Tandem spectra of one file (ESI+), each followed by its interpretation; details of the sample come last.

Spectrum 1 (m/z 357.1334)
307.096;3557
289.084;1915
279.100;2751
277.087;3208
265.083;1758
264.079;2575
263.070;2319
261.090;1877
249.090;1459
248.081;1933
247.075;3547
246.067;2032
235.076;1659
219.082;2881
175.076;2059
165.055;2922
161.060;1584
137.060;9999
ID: Ion formula C20H21O6+; adduct and structure open. May be an in-source fragment. (p = 1.00). It comes off at 4.0 min.
Fragment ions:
137.060: C8H9O2+
161.060: C10H9O2+
165.055: C9H9O3+
175.076: C11H11O2+
235.076: C16H11O2+
246.067: C17H10O2+•
247.075: C17H11O2+
249.090: C17H13O2+
261.090: C18H13O2+ (C2H8O4 lost)
263.070: C17H11O3+ (C3H10O3 lost)
264.079: C17H12O3+•
277.087: C18H13O3+ (C2H8O3 lost)
307.096: C19H15O4+ (CH6O2 lost)

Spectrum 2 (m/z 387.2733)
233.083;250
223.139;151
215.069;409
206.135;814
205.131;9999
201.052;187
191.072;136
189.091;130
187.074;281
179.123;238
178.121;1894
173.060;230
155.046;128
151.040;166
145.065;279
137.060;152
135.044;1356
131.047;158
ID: Ion formula C20H36N4NaO2+; adduct and structure open. (p = 0.98). It comes off at 4.1 min.
Fragment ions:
135.044: C8H7O2+
178.121: C9H17NNaO+
205.131: C10H18N2NaO+

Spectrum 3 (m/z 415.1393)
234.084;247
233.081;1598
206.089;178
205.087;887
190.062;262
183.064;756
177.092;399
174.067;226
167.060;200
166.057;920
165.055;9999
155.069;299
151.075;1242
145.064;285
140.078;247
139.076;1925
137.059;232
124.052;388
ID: Ion formula C22H23O8+; adduct and structure open. (p = 0.92). It comes off at 4.3 min.
Fragment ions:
139.076: C8H11O2+
151.075: C9H11O2+
165.055: C9H9O3+
205.087: C12H13O3+
233.081: C13H13O4+

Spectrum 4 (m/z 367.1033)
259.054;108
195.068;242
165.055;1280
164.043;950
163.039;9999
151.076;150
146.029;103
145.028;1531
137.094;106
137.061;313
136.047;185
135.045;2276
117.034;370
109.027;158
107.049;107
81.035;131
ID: Ion formula C17H19O9+; adduct and structure open. (p = 0.99). It comes off at 4.3 min.
Fragment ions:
135.045: C8H7O2+
145.028: C9H5O2+
163.039: C9H7O3+
165.055: C9H9O3+

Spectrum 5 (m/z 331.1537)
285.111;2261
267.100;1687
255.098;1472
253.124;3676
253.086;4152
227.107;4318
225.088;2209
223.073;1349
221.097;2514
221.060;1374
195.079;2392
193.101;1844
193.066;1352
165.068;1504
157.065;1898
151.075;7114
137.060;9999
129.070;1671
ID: Ion formula C19H23O5+; adduct and structure open. (p = 1.00). It comes off at 4.4 min.
Fragment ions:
129.070: C10H9+
137.060: C8H9O2+
151.075: C9H11O2+
157.065: C11H9O+
193.101: C15H13+
195.079: C14H11O+
221.097: C16H13O+
227.107: C15H15O2+
253.086: C16H13O3+ (C3H10O2 lost)
285.111: C17H17O4+ (C2H6O lost)

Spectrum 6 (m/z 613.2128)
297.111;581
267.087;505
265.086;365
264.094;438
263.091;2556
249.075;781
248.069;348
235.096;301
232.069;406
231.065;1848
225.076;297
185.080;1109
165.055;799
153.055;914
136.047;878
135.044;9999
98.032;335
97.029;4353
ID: Level 3: related to the [M+H]+ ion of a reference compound, COc1cc(C(=O)OCC2(O)COC(OCC3OC(Oc4c(OC)cc(CO)cc4OC)C(O)C(O)C3O)C2O)cc(OC)c1O, with -CH2O2 (-46.0055 Da). 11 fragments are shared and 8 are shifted. Ion C28H37O15+, neutral C28H36O15. The scaffold is a hypothesis. It comes off at 4.6 min.
Fragment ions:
97.029: C5H5O2+
135.044: C8H7O2+
153.055: C8H9O3+
165.055: C9H9O3+
185.080: C9H13O4+
225.076: C11H13O5+
231.065: C13H11O4+
235.096: C13H15O4+
249.075: C13H13O5+
263.091: C14H15O5+
267.087: C13H15O6+

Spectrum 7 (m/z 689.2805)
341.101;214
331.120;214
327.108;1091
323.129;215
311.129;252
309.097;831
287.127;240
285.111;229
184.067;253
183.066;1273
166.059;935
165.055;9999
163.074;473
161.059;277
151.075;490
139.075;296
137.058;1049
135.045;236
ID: Ion formula C35H45O14+; adduct and structure open. (p = 0.97). It comes off at 4.7 min.
Fragment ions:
151.075: C9H11O2+
163.074: C10H11O2+
165.055: C9H9O3+
309.097: C15H17O7+
327.108: C15H19O8+

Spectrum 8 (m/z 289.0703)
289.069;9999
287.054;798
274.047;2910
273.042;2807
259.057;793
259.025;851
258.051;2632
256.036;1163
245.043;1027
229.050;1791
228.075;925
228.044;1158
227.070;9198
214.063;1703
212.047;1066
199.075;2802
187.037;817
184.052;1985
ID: Likely formula C15H12O6 ([M+H]+, ion C15H13O6+). (p = 0.92). It comes off at 4.7 min.
Fragment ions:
184.052: C12H8O2+•
199.075: C13H11O2+ (C2H2O4 lost)
212.047: C13H8O3+•
214.063: C13H10O3+•
227.070: C14H11O3+ (CH2O3 lost)
229.050: C13H9O4+ (C2H4O2 lost)
245.043: C13H9O5+ (C2H4O lost)
256.036: C14H8O5+•
274.047: C14H10O6+•
289.069: C15H13O6+ precursor

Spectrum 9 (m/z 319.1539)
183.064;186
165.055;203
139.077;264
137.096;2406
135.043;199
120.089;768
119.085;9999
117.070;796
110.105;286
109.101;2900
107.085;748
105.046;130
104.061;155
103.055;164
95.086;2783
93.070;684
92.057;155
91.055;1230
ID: Ion formula C18H23O5+; adduct and structure open. (p = 0.95). It comes off at 4.8 min.
Fragment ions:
91.055: C7H7+
93.070: C7H9+
95.086: C7H11+
107.085: C8H11+
109.101: C8H13+
117.070: C9H9+
119.085: C9H11+
137.096: C9H13O+

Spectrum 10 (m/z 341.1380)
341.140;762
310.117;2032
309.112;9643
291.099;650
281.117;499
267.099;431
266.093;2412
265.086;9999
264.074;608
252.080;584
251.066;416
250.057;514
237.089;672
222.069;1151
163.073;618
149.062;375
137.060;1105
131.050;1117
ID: Ion formula C20H21O5+; adduct and structure open. (p = 0.98). It comes off at 4.9 min.
Fragment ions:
137.060: C8H9O2+
265.086: C17H13O3+ (C3H8O2 lost)
266.093: C17H14O3+•
281.117: C18H17O3+ (C2H4O2 lost)
309.112: C19H17O4+ (CH4O lost)
341.140: C20H21O5+ precursor

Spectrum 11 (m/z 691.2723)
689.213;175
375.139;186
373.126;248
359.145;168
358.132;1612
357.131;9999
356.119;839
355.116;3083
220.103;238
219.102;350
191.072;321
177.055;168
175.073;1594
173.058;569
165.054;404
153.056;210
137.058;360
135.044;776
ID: Not annotated. It comes off at 4.9 min.

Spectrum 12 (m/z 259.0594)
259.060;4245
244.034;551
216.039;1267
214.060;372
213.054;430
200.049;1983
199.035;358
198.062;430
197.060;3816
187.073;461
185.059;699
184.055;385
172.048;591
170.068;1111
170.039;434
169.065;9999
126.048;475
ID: Ion formula C14H11O5+; adduct and structure open. (p = 0.92). It comes off at 5.0 min.
Fragment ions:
169.065: C12H9O+ (C2H2O4 lost)
185.059: C12H9O2+ (C2H2O3 lost)
197.060: C13H9O2+ (CH2O3 lost)
213.054: C13H9O3+ (CH2O2 lost)
259.060: C14H11O5+ precursor

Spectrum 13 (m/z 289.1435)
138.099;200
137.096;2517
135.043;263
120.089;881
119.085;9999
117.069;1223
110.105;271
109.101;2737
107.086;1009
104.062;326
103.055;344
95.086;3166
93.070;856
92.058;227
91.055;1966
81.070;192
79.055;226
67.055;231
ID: Ion formula C17H21O4+; adduct and structure open. (p = 1.00). It comes off at 5.0 min.
Fragment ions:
91.055: C7H7+
93.070: C7H9+
95.086: C7H11+
107.086: C8H11+
109.101: C8H13+
117.069: C9H9+
119.085: C9H11+
137.096: C9H13O+

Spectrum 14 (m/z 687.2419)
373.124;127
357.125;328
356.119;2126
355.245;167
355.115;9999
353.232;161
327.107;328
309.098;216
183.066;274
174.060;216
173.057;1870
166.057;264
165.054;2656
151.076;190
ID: Ion formula C36H40NaO12+; adduct and structure open. (p = 0.94). It comes off at 5.1 min.
Fragment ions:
165.054: C9H9O3+
173.057: C9H10NaO2+
355.115: C18H20NaO6+

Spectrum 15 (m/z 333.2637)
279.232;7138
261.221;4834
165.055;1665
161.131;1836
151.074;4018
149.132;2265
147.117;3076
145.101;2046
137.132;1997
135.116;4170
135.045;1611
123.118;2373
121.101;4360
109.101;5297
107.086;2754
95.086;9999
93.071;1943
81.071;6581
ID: Likely formula C18H36O5 ([M+H]+, ion C18H37O5+). Likely class: Fatty Acyls. (p = 0.97). It comes off at 5.1 min.
Fragment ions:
81.071: C6H9+
93.071: C7H9+
95.086: C7H11+
107.086: C8H11+
109.101: C8H13+
121.101: C9H13+
135.116: C10H15+
137.132: C10H17+
145.101: C11H13+
147.117: C11H15+
149.132: C11H17+
261.221: C18H29O+ (H8O4 lost)
279.232: C18H31O2+ (3 H2O lost)

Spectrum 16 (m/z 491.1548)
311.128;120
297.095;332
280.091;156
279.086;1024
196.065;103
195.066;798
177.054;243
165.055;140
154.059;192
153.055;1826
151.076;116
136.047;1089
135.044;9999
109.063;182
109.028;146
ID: Ion formula C24H27O11+; adduct and structure open. (p = 0.99). It comes off at 5.2 min.
Candidates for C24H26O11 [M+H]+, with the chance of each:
COc1ccc(C(=O)OCC2OC(Oc3cc(O)c4c(c3)CC(C)OC4=O)C(O)C(O)C2O)cc1, p=43%
something else, p=57%
Fragment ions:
135.044: C8H7O2+
153.055: C8H9O3+
195.066: C10H11O4+
279.086: C14H15O6+

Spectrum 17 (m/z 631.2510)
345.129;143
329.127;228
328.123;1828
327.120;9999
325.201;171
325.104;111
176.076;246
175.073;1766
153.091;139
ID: Ion formula C34H40NaO10+; adduct and structure open. (p = 0.97). It comes off at 5.2 min.
Fragment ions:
175.073: C9H12NaO2+
327.120: C17H20NaO5+

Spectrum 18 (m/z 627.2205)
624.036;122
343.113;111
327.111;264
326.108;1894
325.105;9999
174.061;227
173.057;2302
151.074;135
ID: Ion formula C34H36NaO10+; adduct and structure open. (p = 0.95). It comes off at 5.5 min.
Fragment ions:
173.057: C9H10NaO2+
325.105: C17H18NaO5+

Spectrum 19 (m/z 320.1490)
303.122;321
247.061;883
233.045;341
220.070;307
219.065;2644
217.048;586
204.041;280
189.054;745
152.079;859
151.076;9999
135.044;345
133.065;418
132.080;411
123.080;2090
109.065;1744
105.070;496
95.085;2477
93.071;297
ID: Ion formula C17H22NO5+; adduct and structure open. (p = 0.99). It comes off at 5.5 min.
Fragment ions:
95.085: C7H11+
105.070: C8H9+
109.065: C7H9O+
123.080: C8H11O+
133.065: C9H9O+
151.076: C9H11O2+
189.054: C11H9O3+
219.065: C12H11O4+

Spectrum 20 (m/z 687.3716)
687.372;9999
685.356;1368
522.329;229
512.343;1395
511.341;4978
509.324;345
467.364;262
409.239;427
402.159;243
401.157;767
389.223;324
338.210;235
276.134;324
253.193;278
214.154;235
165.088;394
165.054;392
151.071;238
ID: Likely formula C36H56O11 ([M+Na]+, ion C36H56NaO11+). (p = 0.95). It comes off at 5.7 min.
Fragment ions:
165.088: C8H14NaO2+
401.157: C20H26NaO7+
409.239: C26H33O4+
687.372: C36H56NaO11+ precursor

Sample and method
Source given for the study: food metagenome
Mass spectrometer: maXis
Sample: material: lapacho; method: dilution 5x
Project: GFOP - subsets - Qemistree
Repository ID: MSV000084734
